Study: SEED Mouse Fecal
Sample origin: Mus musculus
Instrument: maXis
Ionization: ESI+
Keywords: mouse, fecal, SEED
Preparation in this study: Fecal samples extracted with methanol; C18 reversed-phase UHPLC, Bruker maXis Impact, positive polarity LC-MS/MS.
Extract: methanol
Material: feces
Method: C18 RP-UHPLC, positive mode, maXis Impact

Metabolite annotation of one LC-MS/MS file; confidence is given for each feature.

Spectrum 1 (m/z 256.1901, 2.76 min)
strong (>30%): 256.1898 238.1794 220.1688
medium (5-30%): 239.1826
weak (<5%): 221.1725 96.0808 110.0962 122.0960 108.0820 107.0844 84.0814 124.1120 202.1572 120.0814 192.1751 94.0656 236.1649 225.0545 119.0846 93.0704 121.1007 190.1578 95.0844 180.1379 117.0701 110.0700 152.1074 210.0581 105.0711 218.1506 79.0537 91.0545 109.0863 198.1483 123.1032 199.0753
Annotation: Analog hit: delta-Undecalactone | CCCCCCC1CCCC(=O)O1 | [M+H]+ | delta +71.0371 | +C3H5NO. (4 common, 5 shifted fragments) Ion C14H26NO3+, neutral C14H25NO3. The scaffold is a hypothesis.
Peak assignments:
  256.1898: precursor
  238.1794: C14H24NO2+ loss of H2O
  220.1688: C14H22NO+ loss of 2 H2O
  180.1379: C11H18NO+ loss of C3H8O2
  121.1007: C9H13+
  107.0844: C8H11+
  95.0844: C7H11+
  93.0704: C7H9+

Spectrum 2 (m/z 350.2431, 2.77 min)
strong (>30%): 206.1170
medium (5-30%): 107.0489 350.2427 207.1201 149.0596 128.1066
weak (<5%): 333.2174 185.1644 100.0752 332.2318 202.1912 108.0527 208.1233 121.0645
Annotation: C19H32N3O3+; most likely C19H31N3O3 as [M+H]+. No structure assigned. (p = 0.75).
Candidates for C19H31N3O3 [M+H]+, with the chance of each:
  0.17 CCC(=O)NCCCCNCCCNC(=O)CCc1ccc(O)cc1 (in silico)
  0.83 something else
Peak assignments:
  350.2427: precursor
  206.1170: C12H16NO2+
  149.0596: C9H9O2+
  128.1066: C7H14NO+
  107.0489: C7H7O+

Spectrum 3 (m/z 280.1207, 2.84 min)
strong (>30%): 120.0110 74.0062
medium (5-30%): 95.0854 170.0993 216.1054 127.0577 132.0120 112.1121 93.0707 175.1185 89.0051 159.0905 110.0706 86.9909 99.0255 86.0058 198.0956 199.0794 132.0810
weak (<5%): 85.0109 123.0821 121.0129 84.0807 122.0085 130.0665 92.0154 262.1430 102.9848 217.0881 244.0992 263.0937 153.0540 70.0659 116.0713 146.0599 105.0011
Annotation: C11H22NO5S+; most likely C11H21NO5S as [M+H]+. No structure assigned. Class: Carboxylic acids and derivatives. (p = 0.95).
Candidates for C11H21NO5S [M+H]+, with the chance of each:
  0.20 CCCCCC(O)C(SCC(N)C(=O)O)C(=O)O (in silico)
  0.80 something else
Peak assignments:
  216.1054: C10H18NO2S+ loss of CH2O2 + H2O
  170.0993: C9H16NS+
  132.0810: C9H10N+
  127.0577: C7H11S+
  122.0085: C2H4NO5+
  120.0110: C3H6NO2S+
  112.1121: C7H14N+
  99.0255: C5H7S+
  95.0854: C7H11+
  92.0154: C2H6NOS+
  89.0051: C3H5OS+
  86.0058: C3H4NS+
  85.0109: C4H5S+
  84.0807: C5H10N+
  74.0062: C2H4NS+

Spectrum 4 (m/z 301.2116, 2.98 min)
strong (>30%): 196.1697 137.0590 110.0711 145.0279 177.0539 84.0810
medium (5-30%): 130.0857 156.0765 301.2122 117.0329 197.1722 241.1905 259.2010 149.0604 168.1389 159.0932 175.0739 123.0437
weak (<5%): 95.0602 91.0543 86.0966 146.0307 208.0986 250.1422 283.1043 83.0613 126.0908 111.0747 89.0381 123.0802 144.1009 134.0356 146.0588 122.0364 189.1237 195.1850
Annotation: C15H29N2O4+; most likely C15H28N2O4 as [M+H]+. No structure assigned. Class: Carboxylic acids and derivatives. (p = 0.92).
Candidates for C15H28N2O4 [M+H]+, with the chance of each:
  0.16 CCCCCCC(=O)NCCCCC(NC(C)=O)C(=O)O (in silico)
  0.03 CCCCCCC(=O)NC(CCCCNC(C)=O)C(=O)O (in silico)
  0.81 something else
Peak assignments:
  301.2122: precursor
  259.2010: C13H27N2O3+ loss of C2H2O
  241.1905: C13H25N2O2+ loss of C2H4O2
  196.1697: C12H22NO+
  145.0279: C9H5O2+
  137.0590: C8H9O2+
  130.0857: C6H12NO2+
  123.0437: C7H7O2+
  117.0329: C8H5O+
  95.0602: C5H7N2+
  91.0543: C7H7+
  86.0966: C5H12N+
  84.0810: C5H10N+

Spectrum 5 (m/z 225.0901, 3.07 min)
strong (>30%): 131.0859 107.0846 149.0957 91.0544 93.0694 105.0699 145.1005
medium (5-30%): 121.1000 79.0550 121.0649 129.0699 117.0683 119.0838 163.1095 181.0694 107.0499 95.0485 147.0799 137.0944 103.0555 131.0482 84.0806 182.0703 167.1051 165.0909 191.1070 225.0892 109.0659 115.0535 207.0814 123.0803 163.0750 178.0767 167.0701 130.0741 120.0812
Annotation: Level 4: C15H13O2+.
Peak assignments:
  225.0892: precursor
  131.0482: C9H7O+ loss of C6H6O
  129.0699: C10H9+ loss of C5H4O2
  121.0649: C8H9O+
  115.0535: C9H7+
  105.0699: C8H9+
  95.0485: C6H7O+
  93.0694: C7H9+
  91.0544: C7H7+

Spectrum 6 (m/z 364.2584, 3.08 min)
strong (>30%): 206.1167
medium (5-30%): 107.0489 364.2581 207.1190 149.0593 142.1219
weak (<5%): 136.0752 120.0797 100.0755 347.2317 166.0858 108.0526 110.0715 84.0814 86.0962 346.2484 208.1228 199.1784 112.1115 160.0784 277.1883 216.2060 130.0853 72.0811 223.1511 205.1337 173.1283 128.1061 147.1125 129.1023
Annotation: C20H34N3O3+; most likely C20H33N3O3 as [M+H]+. No structure assigned. (p = 0.79).
Candidates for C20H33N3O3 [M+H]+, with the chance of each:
  0.17 CCCC(=O)NCCCCNCCCNC(=O)CCc1ccc(O)cc1 (in silico)
  0.83 something else
Peak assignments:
  206.1167: C12H16NO2+
  149.0593: C9H9O2+
  142.1219: C8H16NO+
  136.0752: C8H10NO+
  120.0797: C8H10N+
  107.0489: C7H7O+

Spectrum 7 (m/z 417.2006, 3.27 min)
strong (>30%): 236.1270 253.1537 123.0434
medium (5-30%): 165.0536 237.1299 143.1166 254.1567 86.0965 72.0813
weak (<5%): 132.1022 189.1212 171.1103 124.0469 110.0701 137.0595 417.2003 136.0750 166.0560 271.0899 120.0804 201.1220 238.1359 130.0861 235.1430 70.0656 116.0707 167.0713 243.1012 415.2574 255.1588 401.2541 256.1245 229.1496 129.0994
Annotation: C22H29N2O6+; most likely C22H28N2O6 as [M+H]+. No structure assigned. (p = 0.95).
Candidates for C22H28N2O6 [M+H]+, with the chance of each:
  0.21 O=C(CCc1ccc(O)c(O)c1)NCCCCNC(=O)CCc1ccc(O)c(O)c1 (in silico)
  0.04 O=C(CCc1ccc(O)cc1O)NCCCCNC(=O)CCc1ccc(O)cc1O
  0.75 something else
Peak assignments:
  417.2003: precursor
  253.1537: C13H21N2O3+
  236.1270: C13H18NO3+
  165.0536: C9H9O3+
  143.1166: C7H15N2O+
  132.1022: C6H14NO2+
  123.0434: C7H7O2+
  86.0965: C5H12N+
  72.0813: C4H10N+

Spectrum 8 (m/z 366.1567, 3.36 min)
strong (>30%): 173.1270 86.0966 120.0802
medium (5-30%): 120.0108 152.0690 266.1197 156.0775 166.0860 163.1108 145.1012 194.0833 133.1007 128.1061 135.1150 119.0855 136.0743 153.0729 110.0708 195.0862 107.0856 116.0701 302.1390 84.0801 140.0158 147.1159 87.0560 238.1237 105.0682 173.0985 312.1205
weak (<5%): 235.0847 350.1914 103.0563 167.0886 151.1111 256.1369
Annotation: C16H21FN5O4+ fits the precursor and fragments; [M+H]+ of C16H20FN5O4. Structure not assigned.
Peak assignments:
  302.1390: C15H17FN5O+ loss of CH2O2 + H2O
  238.1237: C13H17FNO2+
  235.0847: C15H11N2O+
  195.0862: C8H11N4O2+
  194.0833: C8H9FN5+
  173.1270: C8H17N2O2+
  163.1108: C11H15O+
  156.0775: C3H11FN3O3+
  151.1111: C10H15O+
  147.1159: C11H15+
  136.0743: C8H10NO+
  133.1007: C10H13+
  128.1061: C7H14NO+
  120.0802: C8H10N+
  116.0701: C5H10NO2+
  110.0708: C5H8N3+
  86.0966: C5H12N+
  84.0801: C5H10N+
